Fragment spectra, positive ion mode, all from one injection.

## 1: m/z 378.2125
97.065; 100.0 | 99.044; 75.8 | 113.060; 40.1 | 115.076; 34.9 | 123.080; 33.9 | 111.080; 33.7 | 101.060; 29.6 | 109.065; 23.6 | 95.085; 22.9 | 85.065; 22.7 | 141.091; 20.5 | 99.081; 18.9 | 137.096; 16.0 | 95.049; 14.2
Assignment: Best ion formula, uncertain: C17H32NO8+. Retention time: 11.0 min.
Peak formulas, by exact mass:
- 85.065: C5H9O+
- 95.049: C6H7O+
- 95.085: C7H11+
- 97.065: C6H9O+
- 99.044: C5H7O2+
- 99.081: C6H11O+
- 101.060: C5H9O2+
- 109.065: C7H9O+
- 111.080: C7H11O+
- 113.060: C6H9O2+
- 115.076: C6H11O2+
- 137.096: C9H13O+
- 141.091: C8H13O2+

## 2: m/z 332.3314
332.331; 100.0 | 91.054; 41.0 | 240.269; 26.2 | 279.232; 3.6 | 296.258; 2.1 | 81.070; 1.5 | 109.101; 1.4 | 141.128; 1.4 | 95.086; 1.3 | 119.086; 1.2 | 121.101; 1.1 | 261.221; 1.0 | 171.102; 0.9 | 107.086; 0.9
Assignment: [M]+ of C23H42N: Benzyl-dimethyl-tetradecylammonium, CCCCCCCCCCCCCC[N+](C)(C)Cc1ccccc1, or an isomer much like it. Likely class: Benzene and substituted derivatives. Retention time: 10.5 min.
Peak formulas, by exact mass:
- 91.054: C7H7+
- 240.269: C16H34N+
- 332.331: precursor
Possible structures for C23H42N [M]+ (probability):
- Benzyl-dimethyl-tetradecylammonium, CCCCCCCCCCCCCC[N+](C)(C)Cc1ccccc1, p=96%
- something else, p=4%

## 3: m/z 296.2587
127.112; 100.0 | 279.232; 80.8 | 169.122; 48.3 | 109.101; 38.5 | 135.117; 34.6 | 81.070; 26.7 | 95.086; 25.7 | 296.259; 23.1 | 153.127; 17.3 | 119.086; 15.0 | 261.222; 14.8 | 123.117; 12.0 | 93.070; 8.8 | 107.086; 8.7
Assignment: Ion formula C18H34NO2+; adduct and structure open. Retention time: 10.2 min.
Peak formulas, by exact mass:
- 81.070: C6H9+
- 93.070: C7H9+
- 95.086: C7H11+
- 107.086: C8H11+
- 109.101: C8H13+
- 119.086: C9H11+
- 123.117: C9H15+
- 127.112: C8H15O+
- 135.117: C10H15+
- 153.127: C10H17O+
- 169.122: C10H17O2+
- 261.222: C18H29O+
- 279.232: C18H31O2+
- 296.259: precursor

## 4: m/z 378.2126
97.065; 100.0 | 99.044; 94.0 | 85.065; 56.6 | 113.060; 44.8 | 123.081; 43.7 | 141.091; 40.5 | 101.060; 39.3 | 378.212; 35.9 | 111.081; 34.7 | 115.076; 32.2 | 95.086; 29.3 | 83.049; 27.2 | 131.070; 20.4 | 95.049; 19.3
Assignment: Ion formula C17H32NO8+; adduct and structure open. Retention time: 10.0 min.
Peak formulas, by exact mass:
- 83.049: C5H7O+
- 85.065: C5H9O+
- 95.049: C6H7O+
- 95.086: C7H11+
- 97.065: C6H9O+
- 99.044: C5H7O2+
- 101.060: C5H9O2+
- 111.081: C7H11O+
- 113.060: C6H9O2+
- 115.076: C6H11O2+
- 131.070: C6H11O3+
- 141.091: C8H13O2+
- 378.212: precursor
Possible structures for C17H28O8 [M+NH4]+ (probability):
- C(OCC(COCC1CO1)(COCC1CO1)COCC1CO1)C1CO1, p=25%
- something else, p=75%

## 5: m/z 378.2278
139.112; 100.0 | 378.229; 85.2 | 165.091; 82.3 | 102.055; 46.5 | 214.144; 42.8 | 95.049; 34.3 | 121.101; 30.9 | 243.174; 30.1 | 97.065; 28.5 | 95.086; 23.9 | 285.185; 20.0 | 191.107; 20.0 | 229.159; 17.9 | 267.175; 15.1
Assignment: Likely formula C21H31NO5 ([M+H]+, ion C21H32NO5+). Retention time: 10.3 min.
Peak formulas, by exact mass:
- 95.049: C6H7O+
- 95.086: C7H11+
- 97.065: C6H9O+
- 102.055: C4H8NO2+
- 121.101: C9H13+
- 139.112: C9H15O+
- 165.091: C10H13O2+
- 191.107: C12H15O2+
- 214.144: C11H20NO3+
- 229.159: C16H21O+
- 243.174: C17H23O+
- 267.175: C19H23O+
- 285.185: C19H25O2+
- 378.229: precursor

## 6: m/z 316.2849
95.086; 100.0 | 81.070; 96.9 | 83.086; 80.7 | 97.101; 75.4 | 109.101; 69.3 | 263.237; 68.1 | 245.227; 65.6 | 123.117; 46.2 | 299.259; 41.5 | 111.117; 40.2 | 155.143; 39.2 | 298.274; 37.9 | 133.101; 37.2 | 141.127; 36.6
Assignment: Ion formula C18H38NO3+; adduct and structure open. Retention time: 9.5 min.
Peak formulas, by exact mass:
- 81.070: C6H9+
- 83.086: C6H11+
- 95.086: C7H11+
- 97.101: C7H13+
- 109.101: C8H13+
- 111.117: C8H15+
- 123.117: C9H15+
- 133.101: C10H13+
- 141.127: C9H17O+
- 155.143: C10H19O+
- 245.227: C18H29+
- 263.237: C18H31O+
- 298.274: C18H36NO2+
- 299.259: C18H35O3+

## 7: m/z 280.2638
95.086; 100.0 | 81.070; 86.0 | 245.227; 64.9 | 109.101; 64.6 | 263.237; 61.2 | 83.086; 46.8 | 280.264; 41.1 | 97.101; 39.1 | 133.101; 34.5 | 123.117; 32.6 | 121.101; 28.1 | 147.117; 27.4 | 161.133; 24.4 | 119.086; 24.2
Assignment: Ion formula C18H34NO+; adduct and structure open. Likely class: Fatty Acyls. Retention time: 10.6 min.
Peak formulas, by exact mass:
- 81.070: C6H9+
- 83.086: C6H11+
- 95.086: C7H11+
- 97.101: C7H13+
- 109.101: C8H13+
- 119.086: C9H11+
- 121.101: C9H13+
- 123.117: C9H15+
- 133.101: C10H13+
- 147.117: C11H15+
- 245.227: C18H29+
- 263.237: C18H31O+
- 280.264: precursor

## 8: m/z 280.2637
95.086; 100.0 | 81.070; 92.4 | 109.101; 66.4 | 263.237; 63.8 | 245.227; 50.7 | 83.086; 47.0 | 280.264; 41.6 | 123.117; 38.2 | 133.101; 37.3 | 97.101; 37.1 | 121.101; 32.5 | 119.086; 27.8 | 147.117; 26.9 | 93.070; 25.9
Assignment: Ion formula C18H34NO+; adduct and structure open. Retention time: 10.5 min.
Peak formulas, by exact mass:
- 81.070: C6H9+
- 83.086: C6H11+
- 93.070: C7H9+
- 95.086: C7H11+
- 97.101: C7H13+
- 109.101: C8H13+
- 119.086: C9H11+
- 121.101: C9H13+
- 123.117: C9H15+
- 133.101: C10H13+
- 147.117: C11H15+
- 245.227: C18H29+
- 263.237: C18H31O+
- 280.264: precursor

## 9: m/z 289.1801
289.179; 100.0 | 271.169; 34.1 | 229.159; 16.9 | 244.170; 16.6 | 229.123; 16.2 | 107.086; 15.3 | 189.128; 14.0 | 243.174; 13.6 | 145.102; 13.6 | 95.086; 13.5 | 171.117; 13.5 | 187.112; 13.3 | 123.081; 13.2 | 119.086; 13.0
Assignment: Ion formula C18H25O3+; adduct and structure open. Retention time: 9.8 min.
Peak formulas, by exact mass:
- 95.086: C7H11+
- 107.086: C8H11+
- 119.086: C9H11+
- 145.102: C11H13+
- 171.117: C13H15+
- 187.112: C13H15O+
- 189.128: C13H17O+
- 229.159: C16H21O+
- 243.174: C17H23O+
- 271.169: C18H23O2+
- 289.179: precursor

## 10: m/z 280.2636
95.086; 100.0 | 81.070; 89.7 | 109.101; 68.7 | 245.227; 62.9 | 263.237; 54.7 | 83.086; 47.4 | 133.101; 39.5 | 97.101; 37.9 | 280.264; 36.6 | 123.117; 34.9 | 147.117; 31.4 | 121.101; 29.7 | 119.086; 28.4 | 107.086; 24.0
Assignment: Ion formula C18H34NO+; adduct and structure open. Retention time: 10.8 min.
Peak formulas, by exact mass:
- 81.070: C6H9+
- 83.086: C6H11+
- 95.086: C7H11+
- 97.101: C7H13+
- 107.086: C8H11+
- 109.101: C8H13+
- 119.086: C9H11+
- 121.101: C9H13+
- 123.117: C9H15+
- 133.101: C10H13+
- 147.117: C11H15+
- 245.227: C18H29+
- 263.237: C18H31O+
- 280.264: precursor

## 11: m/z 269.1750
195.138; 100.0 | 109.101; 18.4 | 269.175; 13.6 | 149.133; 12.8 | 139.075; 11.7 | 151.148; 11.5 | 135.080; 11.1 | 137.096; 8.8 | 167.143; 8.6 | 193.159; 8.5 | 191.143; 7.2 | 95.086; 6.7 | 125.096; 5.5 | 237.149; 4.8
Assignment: Likely formula C15H24O4 ([M+H]+, ion C15H25O4+). Retention time: 9.8 min.
Peak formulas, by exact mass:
- 95.086: C7H11+
- 109.101: C8H13+
- 125.096: C8H13O+
- 135.080: C9H11O+
- 137.096: C9H13O+
- 139.075: C8H11O2+
- 149.133: C11H17+
- 151.148: C11H19+
- 167.143: C11H19O+
- 191.143: C13H19O+
- 193.159: C13H21O+
- 195.138: C12H19O2+
- 237.149: C14H21O3+
- 269.175: precursor

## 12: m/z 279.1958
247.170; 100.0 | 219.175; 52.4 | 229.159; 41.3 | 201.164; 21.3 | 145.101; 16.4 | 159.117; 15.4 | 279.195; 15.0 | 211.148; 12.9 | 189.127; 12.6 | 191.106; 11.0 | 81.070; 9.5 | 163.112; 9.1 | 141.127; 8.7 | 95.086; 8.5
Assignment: Ion formula C17H27O3+; adduct and structure open. Retention time: 10.3 min.
Peak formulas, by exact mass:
- 81.070: C6H9+
- 95.086: C7H11+
- 141.127: C9H17O+
- 145.101: C11H13+
- 159.117: C12H15+
- 163.112: C11H15O+
- 189.127: C13H17O+
- 191.106: C12H15O2+
- 201.164: C15H21+
- 211.148: C16H19+
- 219.175: C15H23O+
- 229.159: C16H21O+
- 247.170: C16H23O2+
- 279.195: precursor

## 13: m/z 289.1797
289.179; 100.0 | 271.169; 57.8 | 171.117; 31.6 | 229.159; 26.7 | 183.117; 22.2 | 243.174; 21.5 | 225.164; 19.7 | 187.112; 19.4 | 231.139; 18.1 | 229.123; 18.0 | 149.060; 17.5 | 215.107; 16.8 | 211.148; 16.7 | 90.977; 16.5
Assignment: Ion formula C18H25O3+; adduct and structure open. Retention time: 9.4 min.
Peak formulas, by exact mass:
- 149.060: C9H9O2+
- 171.117: C13H15+
- 183.117: C14H15+
- 187.112: C13H15O+
- 211.148: C16H19+
- 215.107: C14H15O2+
- 225.164: C17H21+
- 229.123: C15H17O2+
- 229.159: C16H21O+
- 231.139: C15H19O2+
- 243.174: C17H23O+
- 271.169: C18H23O2+
- 289.179: precursor

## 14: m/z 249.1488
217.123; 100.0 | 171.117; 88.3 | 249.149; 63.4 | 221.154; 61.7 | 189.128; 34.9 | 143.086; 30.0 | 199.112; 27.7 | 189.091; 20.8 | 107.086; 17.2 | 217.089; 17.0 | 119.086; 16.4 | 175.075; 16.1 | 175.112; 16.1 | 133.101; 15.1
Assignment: Ion formula C15H21O3+; adduct and structure open. Retention time: 9.5 min.
Peak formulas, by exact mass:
- 107.086: C8H11+
- 119.086: C9H11+
- 133.101: C10H13+
- 143.086: C11H11+
- 171.117: C13H15+
- 175.075: C11H11O2+
- 175.112: C12H15O+
- 189.091: C12H13O2+
- 189.128: C13H17O+
- 199.112: C14H15O+
- 217.123: C14H17O2+
- 221.154: C14H21O2+
- 249.149: precursor

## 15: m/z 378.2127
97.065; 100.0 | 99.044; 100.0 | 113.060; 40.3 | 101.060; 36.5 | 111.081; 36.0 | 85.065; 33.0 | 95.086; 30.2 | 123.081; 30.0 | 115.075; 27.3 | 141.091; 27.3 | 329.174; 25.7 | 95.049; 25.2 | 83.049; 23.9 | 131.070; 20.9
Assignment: Ion formula C17H32NO8+; adduct and structure open. Retention time: 9.9 min.
Peak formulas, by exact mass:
- 83.049: C5H7O+
- 85.065: C5H9O+
- 95.049: C6H7O+
- 95.086: C7H11+
- 97.065: C6H9O+
- 99.044: C5H7O2+
- 101.060: C5H9O2+
- 111.081: C7H11O+
- 113.060: C6H9O2+
- 115.075: C6H11O2+
- 131.070: C6H11O3+
- 141.091: C8H13O2+
Possible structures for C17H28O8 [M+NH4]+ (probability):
- C(OCC(COCC1CO1)(COCC1CO1)COCC1CO1)C1CO1, p=25%
- something else, p=75%

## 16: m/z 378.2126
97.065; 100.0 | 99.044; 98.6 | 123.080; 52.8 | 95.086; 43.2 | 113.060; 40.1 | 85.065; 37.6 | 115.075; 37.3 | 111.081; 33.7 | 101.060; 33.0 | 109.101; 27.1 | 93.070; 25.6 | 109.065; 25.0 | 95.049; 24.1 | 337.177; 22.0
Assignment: Ion formula C17H32NO8+; adduct and structure open. Retention time: 10.4 min.
Peak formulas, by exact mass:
- 85.065: C5H9O+
- 93.070: C7H9+
- 95.049: C6H7O+
- 95.086: C7H11+
- 97.065: C6H9O+
- 99.044: C5H7O2+
- 101.060: C5H9O2+
- 109.065: C7H9O+
- 109.101: C8H13+
- 111.081: C7H11O+
- 113.060: C6H9O2+
- 115.075: C6H11O2+
Possible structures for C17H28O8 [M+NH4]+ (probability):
- C(OCC(COCC1CO1)(COCC1CO1)COCC1CO1)C1CO1, p=25%
- something else, p=75%

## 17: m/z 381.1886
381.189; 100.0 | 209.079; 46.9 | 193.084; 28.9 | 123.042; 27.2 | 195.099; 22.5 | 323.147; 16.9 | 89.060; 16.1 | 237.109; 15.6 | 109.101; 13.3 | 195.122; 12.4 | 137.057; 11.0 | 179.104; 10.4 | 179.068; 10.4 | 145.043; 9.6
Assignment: Likely formula C18H30O7 ([M+Na]+, ion C18H30NaO7+). Retention time: 10.8 min.
Peak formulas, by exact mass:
- 89.060: C4H9O2+
- 109.101: C8H13+
- 123.042: C5H8NaO2+
- 137.057: C6H10NaO2+
- 179.068: C8H12NaO3+
- 179.104: C9H16NaO2+
- 193.084: C9H14NaO3+
- 195.099: C9H16NaO3+
- 195.122: C8H19O5+
- 209.079: C9H14NaO4+
- 237.109: C11H18NaO4+
- 323.147: C15H24NaO6+
- 381.189: precursor

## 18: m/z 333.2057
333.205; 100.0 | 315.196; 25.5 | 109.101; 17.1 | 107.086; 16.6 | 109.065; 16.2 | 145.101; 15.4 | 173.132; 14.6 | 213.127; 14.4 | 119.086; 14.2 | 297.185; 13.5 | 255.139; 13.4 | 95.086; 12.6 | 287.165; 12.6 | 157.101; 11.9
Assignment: Ion formula C20H29O4+; adduct and structure open. Retention time: 9.5 min.
Peak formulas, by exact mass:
- 95.086: C7H11+
- 107.086: C8H11+
- 109.065: C7H9O+
- 109.101: C8H13+
- 119.086: C9H11+
- 145.101: C11H13+
- 157.101: C12H13+
- 173.132: C13H17+
- 213.127: C15H17O+
- 255.139: C17H19O2+
- 287.165: C18H23O3+
- 297.185: C20H25O2+
- 315.196: C20H27O3+
- 333.205: precursor

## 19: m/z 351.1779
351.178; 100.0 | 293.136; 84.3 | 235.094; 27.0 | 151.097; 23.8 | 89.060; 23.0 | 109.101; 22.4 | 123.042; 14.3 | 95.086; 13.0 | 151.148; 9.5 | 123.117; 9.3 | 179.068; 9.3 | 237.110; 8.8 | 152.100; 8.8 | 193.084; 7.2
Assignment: Likely formula C17H28O6 ([M+Na]+, ion C17H28NaO6+). Retention time: 11.0 min.
Peak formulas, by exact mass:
- 89.060: C4H9O2+
- 95.086: C7H11+
- 109.101: C8H13+
- 123.042: C5H8NaO2+
- 123.117: C9H15+
- 151.097: C6H15O4+
- 151.148: C11H19+
- 179.068: C8H12NaO3+
- 193.084: C9H14NaO3+
- 235.094: C11H16NaO4+
- 237.110: C11H18NaO4+
- 293.136: C14H22NaO5+
- 351.178: precursor

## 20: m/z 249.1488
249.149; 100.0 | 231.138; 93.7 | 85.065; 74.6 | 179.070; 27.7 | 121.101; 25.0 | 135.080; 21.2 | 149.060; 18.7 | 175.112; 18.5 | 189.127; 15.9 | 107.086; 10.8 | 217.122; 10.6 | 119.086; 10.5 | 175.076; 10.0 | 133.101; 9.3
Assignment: Likely formula C15H20O3 ([M+H]+, ion C15H21O3+). Retention time: 9.8 min.
Peak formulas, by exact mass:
- 85.065: C5H9O+
- 107.086: C8H11+
- 119.086: C9H11+
- 121.101: C9H13+
- 133.101: C10H13+
- 135.080: C9H11O+
- 149.060: C9H9O2+
- 175.076: C11H11O2+
- 175.112: C12H15O+
- 179.070: C10H11O3+
- 189.127: C13H17O+
- 217.122: C14H17O2+
- 231.138: C15H19O2+
- 249.149: precursor

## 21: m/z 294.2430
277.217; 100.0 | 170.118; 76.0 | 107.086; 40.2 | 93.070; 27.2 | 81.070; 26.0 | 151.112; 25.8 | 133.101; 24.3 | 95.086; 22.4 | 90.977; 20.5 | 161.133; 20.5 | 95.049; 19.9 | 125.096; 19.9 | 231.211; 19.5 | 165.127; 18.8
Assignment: Ion formula C18H32NO2+; adduct and structure open. Retention time: 10.1 min.
Peak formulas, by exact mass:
- 81.070: C6H9+
- 93.070: C7H9+
- 95.049: C6H7O+
- 95.086: C7H11+
- 107.086: C8H11+
- 125.096: C8H13O+
- 133.101: C10H13+
- 151.112: C10H15O+
- 161.133: C12H17+
- 165.127: C11H17O+
- 170.118: C9H16NO2+
- 231.211: C17H27+
- 277.217: C18H29O2+

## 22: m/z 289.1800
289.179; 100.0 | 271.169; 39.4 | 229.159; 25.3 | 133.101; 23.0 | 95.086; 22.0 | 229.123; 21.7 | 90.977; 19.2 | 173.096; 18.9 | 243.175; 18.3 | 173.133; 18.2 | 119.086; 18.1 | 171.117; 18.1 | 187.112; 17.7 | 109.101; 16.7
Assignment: Ion formula C18H25O3+; adduct and structure open. Retention time: 9.6 min.
Peak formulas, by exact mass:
- 95.086: C7H11+
- 109.101: C8H13+
- 119.086: C9H11+
- 133.101: C10H13+
- 171.117: C13H15+
- 173.096: C12H13O+
- 173.133: C13H17+
- 187.112: C13H15O+
- 229.123: C15H17O2+
- 229.159: C16H21O+
- 243.175: C17H23O+
- 271.169: C18H23O2+
- 289.179: precursor

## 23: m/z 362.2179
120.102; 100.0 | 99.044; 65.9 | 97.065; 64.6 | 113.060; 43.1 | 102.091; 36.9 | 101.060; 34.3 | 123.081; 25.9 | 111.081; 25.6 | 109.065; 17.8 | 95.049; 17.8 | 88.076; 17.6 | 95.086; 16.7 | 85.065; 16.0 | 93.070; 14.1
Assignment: Ion formula C17H32NO7+; adduct and structure open. Retention time: 9.5 min.
Peak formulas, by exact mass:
- 85.065: C5H9O+
- 93.070: C7H9+
- 95.049: C6H7O+
- 95.086: C7H11+
- 97.065: C6H9O+
- 99.044: C5H7O2+
- 101.060: C5H9O2+
- 109.065: C7H9O+
- 111.081: C7H11O+
- 113.060: C6H9O2+

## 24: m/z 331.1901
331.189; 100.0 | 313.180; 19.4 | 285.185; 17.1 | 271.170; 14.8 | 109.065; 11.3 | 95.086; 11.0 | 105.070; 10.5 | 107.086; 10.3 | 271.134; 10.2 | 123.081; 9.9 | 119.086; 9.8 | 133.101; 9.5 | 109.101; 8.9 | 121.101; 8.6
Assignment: Ion formula C20H27O4+; adduct and structure open. Retention time: 9.6 min.
Peak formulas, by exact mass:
- 95.086: C7H11+
- 105.070: C8H9+
- 107.086: C8H11+
- 109.065: C7H9O+
- 109.101: C8H13+
- 119.086: C9H11+
- 121.101: C9H13+
- 133.101: C10H13+
- 271.134: C17H19O3+
- 271.170: C18H23O2+
- 285.185: C19H25O2+
- 313.180: C20H25O3+
- 331.189: precursor

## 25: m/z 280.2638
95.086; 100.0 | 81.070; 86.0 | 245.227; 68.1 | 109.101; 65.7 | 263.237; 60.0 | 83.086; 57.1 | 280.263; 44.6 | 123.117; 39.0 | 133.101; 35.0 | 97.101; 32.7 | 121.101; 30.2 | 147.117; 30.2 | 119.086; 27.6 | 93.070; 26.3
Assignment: Ion formula C18H34NO+; adduct and structure open. Likely class: Fatty Acyls. Retention time: 10.1 min.
Peak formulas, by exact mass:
- 81.070: C6H9+
- 83.086: C6H11+
- 93.070: C7H9+
- 95.086: C7H11+
- 97.101: C7H13+
- 109.101: C8H13+
- 119.086: C9H11+
- 121.101: C9H13+
- 123.117: C9H15+
- 133.101: C10H13+
- 147.117: C11H15+
- 245.227: C18H29+
- 263.237: C18H31O+
- 280.263: precursor

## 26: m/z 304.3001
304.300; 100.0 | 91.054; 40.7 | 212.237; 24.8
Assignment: [M]+ of C21H38N: Benzododecinium, CCCCCCCCCCCC[N+](C)(C)Cc1ccccc1, or an isomer much like it. Likely class: Benzene and substituted derivatives. Retention time: 10.2 min.
Peak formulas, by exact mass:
- 91.054: C7H7+
- 212.237: C14H30N+
- 304.300: precursor
Possible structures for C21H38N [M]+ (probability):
- Benzododecinium, CCCCCCCCCCCC[N+](C)(C)Cc1ccccc1, p=97%
- something else, p=3%

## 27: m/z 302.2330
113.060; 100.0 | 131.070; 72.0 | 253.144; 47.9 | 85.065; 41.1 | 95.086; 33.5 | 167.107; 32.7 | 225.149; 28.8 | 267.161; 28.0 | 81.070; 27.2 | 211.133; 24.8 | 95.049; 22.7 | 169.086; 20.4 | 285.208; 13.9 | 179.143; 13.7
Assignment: Likely formula C16H28O4 ([M+NH4]+, ion C16H32NO4+). Retention time: 10.0 min.
Peak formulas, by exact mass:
- 81.070: C6H9+
- 85.065: C5H9O+
- 95.049: C6H7O+
- 95.086: C7H11+
- 113.060: C6H9O2+
- 131.070: C6H11O3+
- 225.149: C13H21O3+

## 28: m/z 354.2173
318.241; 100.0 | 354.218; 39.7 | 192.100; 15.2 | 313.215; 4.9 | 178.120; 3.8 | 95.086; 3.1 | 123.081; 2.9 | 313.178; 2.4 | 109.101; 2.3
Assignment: Unassigned. Retention time: 10.5 min.

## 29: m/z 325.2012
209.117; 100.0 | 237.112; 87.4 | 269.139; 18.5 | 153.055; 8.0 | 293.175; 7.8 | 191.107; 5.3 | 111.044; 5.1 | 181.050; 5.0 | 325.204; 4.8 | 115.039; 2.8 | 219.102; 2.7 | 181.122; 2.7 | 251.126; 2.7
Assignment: Best ion formula, uncertain: C18H29O5+. Retention time: 10.1 min.
Peak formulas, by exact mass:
- 111.044: C6H7O2+
- 153.055: C8H9O3+
- 181.050: C9H9O4+
- 191.107: C12H15O2+
- 209.117: C12H17O3+
- 237.112: C13H17O4+
- 269.139: C14H21O5+
- 293.175: C17H25O4+
- 325.204: precursor

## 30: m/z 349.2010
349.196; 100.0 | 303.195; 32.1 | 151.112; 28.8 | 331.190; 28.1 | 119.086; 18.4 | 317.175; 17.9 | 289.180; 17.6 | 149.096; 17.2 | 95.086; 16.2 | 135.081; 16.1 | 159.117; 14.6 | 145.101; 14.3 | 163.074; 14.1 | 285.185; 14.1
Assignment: No annotation. Retention time: 9.6 min.

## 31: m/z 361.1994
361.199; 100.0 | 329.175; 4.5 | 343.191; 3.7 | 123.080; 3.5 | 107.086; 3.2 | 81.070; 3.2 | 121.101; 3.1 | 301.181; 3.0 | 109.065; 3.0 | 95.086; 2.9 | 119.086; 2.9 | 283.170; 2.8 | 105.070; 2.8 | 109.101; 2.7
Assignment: Ion formula C21H29O5+; adduct and structure open. Retention time: 9.7 min.
Peak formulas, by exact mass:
- 81.070: C6H9+
- 95.086: C7H11+
- 105.070: C8H9+
- 107.086: C8H11+
- 109.065: C7H9O+
- 109.101: C8H13+
- 119.086: C9H11+
- 121.101: C9H13+
- 283.170: C19H23O2+
- 301.181: C19H25O3+
- 329.175: C20H25O4+
- 343.191: C21H27O4+
- 361.199: precursor

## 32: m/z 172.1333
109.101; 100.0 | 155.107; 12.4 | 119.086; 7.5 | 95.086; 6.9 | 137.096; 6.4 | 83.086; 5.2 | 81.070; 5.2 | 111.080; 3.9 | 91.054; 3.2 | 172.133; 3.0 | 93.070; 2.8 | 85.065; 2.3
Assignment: Likely formula C9H14O2 ([M+NH4]+, ion C9H18NO2+). Retention time: 10.8 min.
Peak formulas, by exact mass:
- 81.070: C6H9+
- 83.086: C6H11+
- 95.086: C7H11+
- 109.101: C8H13+
- 119.086: C9H11+
- 137.096: C9H13O+
- 155.107: C9H15O2+
- 172.133: precursor

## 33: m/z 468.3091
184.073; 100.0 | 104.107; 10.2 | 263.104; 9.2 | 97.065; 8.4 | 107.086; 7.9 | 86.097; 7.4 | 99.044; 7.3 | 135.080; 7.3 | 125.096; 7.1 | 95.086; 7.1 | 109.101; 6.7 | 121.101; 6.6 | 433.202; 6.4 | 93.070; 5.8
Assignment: lysophosphatidylcholine; LPC 14:0; C22H46NO7P; [M+H]+. Branching and the place of the chain on the backbone are not determined. Retention time: 9.6 min.
Peak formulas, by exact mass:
- 86.097: C5H12N+
- 93.070: C7H9+
- 95.086: C7H11+
- 97.065: C6H9O+
- 99.044: C5H7O2+
- 104.107: C5H14NO+
- 107.086: C8H11+
- 109.101: C8H13+
- 121.101: C9H13+
- 125.096: C8H13O+
- 135.080: C9H11O+
- 184.073: C5H15NO4P+

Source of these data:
Source given for the study: environmental samples
Instrument: Q Exactive
Material: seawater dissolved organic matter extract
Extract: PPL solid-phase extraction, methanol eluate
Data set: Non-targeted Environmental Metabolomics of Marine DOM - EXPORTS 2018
